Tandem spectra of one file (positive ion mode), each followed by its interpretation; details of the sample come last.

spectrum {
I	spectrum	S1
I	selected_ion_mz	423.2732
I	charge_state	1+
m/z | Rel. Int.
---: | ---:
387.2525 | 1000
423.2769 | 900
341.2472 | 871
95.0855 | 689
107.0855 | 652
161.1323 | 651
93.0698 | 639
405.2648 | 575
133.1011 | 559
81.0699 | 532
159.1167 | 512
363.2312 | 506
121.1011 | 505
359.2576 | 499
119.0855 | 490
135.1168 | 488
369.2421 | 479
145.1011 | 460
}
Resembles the [M+H]+ spectrum of a known compound (CC(CCC(=O)O)C1CCC2C3CC(=O)C4CC(O)CCC4(C)C3CCC12C, m/z 391.2843); the precursor differs by +O2. So [M+H]+ of C24H38O6. Treat the relationship as a lead only. Elutes at 307 s.

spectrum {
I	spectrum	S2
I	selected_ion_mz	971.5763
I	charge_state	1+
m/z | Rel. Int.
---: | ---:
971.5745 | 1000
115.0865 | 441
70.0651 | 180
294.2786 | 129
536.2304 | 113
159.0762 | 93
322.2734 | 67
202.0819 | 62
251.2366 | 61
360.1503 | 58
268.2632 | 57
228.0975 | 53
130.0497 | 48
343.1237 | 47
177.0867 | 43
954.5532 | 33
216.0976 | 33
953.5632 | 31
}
C44H79N10O14+; most likely C44H78N10O14 as [M+H]+. No structure assigned. Elutes at 325 s.

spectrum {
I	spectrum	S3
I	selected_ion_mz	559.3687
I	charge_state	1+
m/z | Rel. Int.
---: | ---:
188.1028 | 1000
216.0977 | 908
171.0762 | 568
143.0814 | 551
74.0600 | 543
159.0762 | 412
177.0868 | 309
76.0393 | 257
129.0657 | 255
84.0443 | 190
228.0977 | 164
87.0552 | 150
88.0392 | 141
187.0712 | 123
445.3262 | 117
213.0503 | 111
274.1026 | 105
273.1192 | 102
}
C27H51N4O8+; most likely C27H50N4O8 as [M+H]+. No structure assigned. Class: Carboxylic acids and derivatives. Elutes at 358 s.

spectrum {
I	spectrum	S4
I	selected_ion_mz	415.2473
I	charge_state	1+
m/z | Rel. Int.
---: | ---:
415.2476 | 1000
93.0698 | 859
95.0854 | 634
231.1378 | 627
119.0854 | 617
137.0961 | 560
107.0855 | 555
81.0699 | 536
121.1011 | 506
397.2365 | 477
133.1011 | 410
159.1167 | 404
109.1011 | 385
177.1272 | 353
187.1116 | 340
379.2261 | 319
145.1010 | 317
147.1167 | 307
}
The ion is C25H35O5+. Elutes at 301 s.

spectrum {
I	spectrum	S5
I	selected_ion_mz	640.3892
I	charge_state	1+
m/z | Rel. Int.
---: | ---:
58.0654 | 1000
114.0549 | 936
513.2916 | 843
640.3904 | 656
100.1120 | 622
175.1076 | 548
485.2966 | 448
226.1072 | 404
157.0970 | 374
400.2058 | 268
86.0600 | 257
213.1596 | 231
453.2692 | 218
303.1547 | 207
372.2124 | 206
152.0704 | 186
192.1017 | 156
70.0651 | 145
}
C31H54N5O9+; most likely C31H53N5O9 as [M+H]+. No structure assigned. Elutes at 296 s.

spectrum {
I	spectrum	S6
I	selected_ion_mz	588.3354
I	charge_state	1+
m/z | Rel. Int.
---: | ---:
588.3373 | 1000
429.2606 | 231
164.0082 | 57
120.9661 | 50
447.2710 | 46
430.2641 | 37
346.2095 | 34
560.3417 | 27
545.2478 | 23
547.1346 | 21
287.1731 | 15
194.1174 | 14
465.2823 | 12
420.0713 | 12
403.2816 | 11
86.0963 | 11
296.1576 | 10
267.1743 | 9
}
C28H47N5NaO7+; most likely C28H47N5O7 as [M+Na]+. No structure assigned. Elutes at 308 s.

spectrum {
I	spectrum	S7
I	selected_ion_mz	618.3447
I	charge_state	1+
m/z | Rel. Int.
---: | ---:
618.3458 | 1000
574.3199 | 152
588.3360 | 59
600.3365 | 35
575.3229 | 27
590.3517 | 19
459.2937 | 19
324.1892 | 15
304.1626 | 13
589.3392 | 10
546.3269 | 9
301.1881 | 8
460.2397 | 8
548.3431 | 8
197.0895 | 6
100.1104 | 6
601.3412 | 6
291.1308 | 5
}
C29H49N5NaO8+; most likely C29H49N5O8 as [M+Na]+. No structure assigned. Elutes at 293 s.

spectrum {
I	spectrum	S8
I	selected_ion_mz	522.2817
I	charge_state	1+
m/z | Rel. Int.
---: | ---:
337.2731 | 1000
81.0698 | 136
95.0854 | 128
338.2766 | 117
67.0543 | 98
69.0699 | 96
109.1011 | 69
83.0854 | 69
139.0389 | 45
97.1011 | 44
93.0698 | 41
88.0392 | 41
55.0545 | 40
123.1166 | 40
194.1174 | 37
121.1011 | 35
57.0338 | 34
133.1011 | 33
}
The ion is C24H45NO9P+. Elutes at 360 s.

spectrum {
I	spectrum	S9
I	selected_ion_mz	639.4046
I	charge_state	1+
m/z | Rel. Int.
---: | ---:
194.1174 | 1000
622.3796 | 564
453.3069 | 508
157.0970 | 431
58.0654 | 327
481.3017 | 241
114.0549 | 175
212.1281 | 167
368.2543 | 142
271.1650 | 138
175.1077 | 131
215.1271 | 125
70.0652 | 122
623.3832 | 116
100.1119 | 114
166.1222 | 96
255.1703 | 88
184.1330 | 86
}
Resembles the [M+NH4]+ spectrum of Destruxin B (CCC(C)C1NC(=O)C2CCCN2C(=O)C(CC(C)C)OC(=O)CCNC(=O)C(C)N(C)C(=O)C(C(C)C)N(C)C1=O, m/z 611.4127); the precursor differs by +CO. Ion C31H55N6O8+, neutral C31H51N5O8. The formula is firmer than the structure. Elutes at 316 s.

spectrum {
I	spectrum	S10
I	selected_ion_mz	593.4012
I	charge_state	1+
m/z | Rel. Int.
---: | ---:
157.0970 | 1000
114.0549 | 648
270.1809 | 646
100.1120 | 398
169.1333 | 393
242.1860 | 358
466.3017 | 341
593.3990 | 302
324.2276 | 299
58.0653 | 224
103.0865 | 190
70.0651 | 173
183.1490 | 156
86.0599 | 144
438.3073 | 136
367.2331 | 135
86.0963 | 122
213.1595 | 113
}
C30H53N6O6+; most likely C30H52N6O6 as [M+H]+. No structure assigned. Elutes at 297 s.

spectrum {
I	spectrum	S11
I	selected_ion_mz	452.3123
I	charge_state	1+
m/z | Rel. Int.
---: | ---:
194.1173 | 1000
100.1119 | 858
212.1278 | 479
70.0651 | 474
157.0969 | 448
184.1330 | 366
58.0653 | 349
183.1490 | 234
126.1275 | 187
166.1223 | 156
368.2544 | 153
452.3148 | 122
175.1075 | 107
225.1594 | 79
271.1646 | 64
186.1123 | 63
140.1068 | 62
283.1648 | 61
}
C24H42N3O5+; most likely C24H41N3O5 as [M+H]+. No structure assigned. Elutes at 313 s.

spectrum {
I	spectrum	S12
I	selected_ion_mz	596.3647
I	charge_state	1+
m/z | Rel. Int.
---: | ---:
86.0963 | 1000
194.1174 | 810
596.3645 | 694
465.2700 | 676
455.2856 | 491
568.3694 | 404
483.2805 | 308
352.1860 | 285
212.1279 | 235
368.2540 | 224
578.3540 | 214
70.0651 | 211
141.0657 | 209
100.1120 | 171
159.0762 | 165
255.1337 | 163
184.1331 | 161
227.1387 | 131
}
C29H50N5O8+; most likely C29H49N5O8 as [M+H]+. No structure assigned. Elutes at 302 s.
Possible structures for C29H49N5O8 [M+H]+ (probability): CCC(C)C1NC(=O)C2CCCN2C(=O)C(CC(C)C)OC(=O)CCNC(=O)C(CO)NC(=O)C(C(C)C)N(C)C1=O (in silico): 0.07; CCC(C)C1NC(=O)C2CCCN2C(=O)C(C(C)CC)OC(=O)CCNC(=O)C(CO)NC(=O)C(C(C)C)N(C)C1=O (in silico): 0.05; something else: 0.88

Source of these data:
Species: Alternaria
Acquired on: Q Exactive
Preparation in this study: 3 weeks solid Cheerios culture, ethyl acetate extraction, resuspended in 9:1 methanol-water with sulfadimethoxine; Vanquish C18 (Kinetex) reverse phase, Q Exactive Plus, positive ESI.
Material: fungal culture extract
Method: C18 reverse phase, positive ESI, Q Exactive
Extract: ethyl acetate
Time: 3 weeks
Data set: Chemical and Genetic Fungal Diversity
Accession: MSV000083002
